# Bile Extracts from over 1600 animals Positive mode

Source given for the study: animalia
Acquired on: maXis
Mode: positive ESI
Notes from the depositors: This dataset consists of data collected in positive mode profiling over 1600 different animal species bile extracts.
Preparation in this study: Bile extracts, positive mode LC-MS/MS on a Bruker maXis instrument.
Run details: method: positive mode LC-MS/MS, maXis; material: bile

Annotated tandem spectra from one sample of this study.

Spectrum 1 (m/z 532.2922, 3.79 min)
126.0209 ... 48 (C2H8NO3S+)
148.0027 ... 25
157.1012 ... 9 (C12H13+)
159.1178 ... 10 (C12H15+)
171.1162 ... 8 (C13H15+)
185.1294 ... 8
197.1313 ... 15 (C15H17+)
199.1469 ... 15 (C15H19+)
208.0623 ... 50
209.1325 ... 12 (C16H17+)
211.1453 ... 9 (C16H19+)
213.1605 ... 15
223.1478 ... 9 (C17H19+)
225.1283 ... 9
225.1617 ... 12 (C17H21+)
227.1433 ... 31
235.1463 ... 14 (C18H19+)
241.1571 ... 7 (C17H21O+)
253.1588 ... 15
293.2264 ... 11 (C19H33S+)
307.2411 ... 9 (C23H31+)
317.2258 ... 24
333.2188 ... 8 (C24H29O+)
335.2336 ... 100 (C24H31O+)
336.2393 ... 27
351.2297 ... 10 (C24H31O2+)
353.2466 ... 32
354.2509 ... 9
409.2328 ... 38
410.2356 ... 10
411.2464 ... 14
460.2504 ... 71 (C26H38NO4S+)
461.2551 ... 21
478.2601 ... 46 (C26H40NO5S+)
479.2639 ... 16
496.2697 ... 7 (C26H42NO6S+)
What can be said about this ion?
Likely formula C26H45NO8S ([M+H]+, ion C26H46NO8S+). Likely class: Steroids and steroid derivatives.
Structure candidates for C26H45NO8S [M+H]+, most likely first: CC(CCC(=O)NCCS(=O)(=O)O)C1CCC2(O)C3C(O)CC4CC(O)CC(O)C4(C)C3CCC12C (4%); CC(CCC(=O)NCCS(=O)(=O)O)C1CCC2C3C(O)C(O)C4CC(O)CCC4(C)C3CC(O)C12C (in silico) (3%); CC(CCC(=O)NCCS(=O)(=O)O)C1CCC2C3C(O)CC4CC(O)CC(O)C4(C)C3CC(O)C12C (in silico) (3%); not listed (90%)

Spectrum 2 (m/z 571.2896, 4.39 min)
415.3217 ... 2
473.3205 ... 20 (C27H46NaO5+)
474.3260 ... 6
491.3328 ... 100 (C27H48NaO6+)
492.3347 ... 29
493.3362 ... 6
Identity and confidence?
Likely formula C27H48O9S ([M+Na]+, ion C27H48NaO9S+). Likely class: Steroids and steroid derivatives.
Structure candidates for C27H48O9S [M+Na]+, most likely first: 5beta-scymnol sulfate, CC(CCC(O)C(CO)COS(=O)(=O)O)C1CCC2C3C(O)CC4CC(O)CCC4(C)C3CC(O)C12C (30%); not listed (70%)

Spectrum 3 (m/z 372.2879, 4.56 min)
105.0669 ... 20
107.0806 ... 16
119.0868 ... 15 (C9H11+)
133.1011 ... 14 (C10H13+)
145.1006 ... 16 (C11H13+)
155.0842 ... 14
157.0996 ... 18 (C12H13+)
159.1158 ... 36 (C12H15+)
161.1308 ... 14 (C12H17+)
171.1187 ... 34
177.1273 ... 13
183.1144 ... 22 (C14H15+)
185.1330 ... 38 (C14H17+)
187.1523 ... 13
189.1275 ... 14 (C13H17O+)
197.1263 ... 18
199.1471 ... 55 (C15H19+)
200.1511 ... 14
201.1615 ... 13 (C15H21+)
209.1322 ... 61
211.1480 ... 29 (C16H19+)
213.1660 ... 48 (C16H21+)
223.1490 ... 15
225.1657 ... 33 (C17H21+)
227.1413 ... 55 (C16H19O+)
227.1806 ... 31 (C17H23+)
228.1448 ... 17
229.1622 ... 21
237.1633 ... 14
241.1971 ... 16 (C18H25+)
293.2240 ... 21 (C22H29+)
295.2337 ... 20
319.2326 ... 41
337.2509 ... 100 (C24H33O+)
338.2581 ... 24
354.2768 ... 58 (C24H36NO+)
Which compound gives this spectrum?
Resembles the [M+H-2H2O]+ spectrum of glycocholic acid (CC(CCC(=O)NCC(=O)O)C1CCC2C3C(O)CC4CC(O)CCC4(C)C3CC(O)C12C, m/z 430.2952); the precursor differs by -C2H2O2. (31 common, 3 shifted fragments) That gives C24H38NO2+. The link is tentative.

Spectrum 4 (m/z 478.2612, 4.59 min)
109.0981 ... 13
126.0208 ... 100 (C2H8NO3S+)
129.0690 ... 14 (C10H9+)
133.1033 ... 14 (C7H17S+)
143.0803 ... 22
145.0997 ... 20 (C11H13+)
155.0846 ... 14 (C12H11+)
157.0992 ... 48 (C12H13+)
159.1145 ... 19
169.0953 ... 15
171.1195 ... 20 (C10H19S+)
181.0903 ... 15 (C7H17O3S+)
183.1136 ... 45
185.0945 ... 18 (C13H13O+)
185.1296 ... 35
197.1326 ... 42 (C15H17+)
199.1454 ... 28 (C15H19+)
207.1137 ... 14
208.0622 ... 57
209.1308 ... 57 (C16H17+)
211.1473 ... 49 (C16H19+)
213.1635 ... 30 (C16H21+)
223.1492 ... 33
225.1584 ... 43
227.1421 ... 58 (C16H19O+)
228.1440 ... 13
235.1501 ... 29
237.1596 ... 28
239.1755 ... 18
251.1798 ... 13
252.1826 ... 21 (C11H26NO5+)
253.1526 ... 27
293.2025 ... 14
317.2207 ... 32
335.2345 ... 49 (C24H31O+)
460.2487 ... 20 (C26H38NO4S+)
Best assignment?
The ion is C26H40NO5S+. Likely class: Steroids and steroid derivatives.

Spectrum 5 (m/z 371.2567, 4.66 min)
105.0729 ... 14
119.0859 ... 13 (C9H11+)
131.0838 ... 21 (C10H11+)
133.0999 ... 12 (C10H13+)
143.0868 ... 21 (C11H11+)
145.0999 ... 30 (C11H13+)
147.1149 ... 20 (C11H15+)
157.1047 ... 28
159.1180 ... 40 (C12H15+)
171.1178 ... 18 (C13H15+)
173.1314 ... 14 (C13H17+)
175.1106 ... 15 (C12H15O+)
183.1159 ... 20 (C14H15+)
185.1282 ... 30
187.1484 ... 18 (C14H19+)
197.1322 ... 32 (C15H17+)
199.1492 ... 32 (C15H19+)
201.1268 ... 12 (C14H17O+)
201.1648 ... 12 (C15H21+)
209.1284 ... 29
211.1488 ... 27 (C16H19+)
212.1456 ... 14
213.1626 ... 14 (C16H21+)
215.1466 ... 12
223.1521 ... 13
225.1647 ... 21 (C17H21+)
227.1457 ... 16
245.1446 ... 14
253.1914 ... 21
254.2011 ... 13
271.1734 ... 19
311.1922 ... 13
335.2352 ... 33 (C24H31O+)
353.2450 ... 100 (C24H33O2+)
354.2504 ... 34
371.2565 ... 17 (C24H35O3+ precursor)
Annotation?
The ion is C24H35O3+. Likely class: Steroids and steroid derivatives.
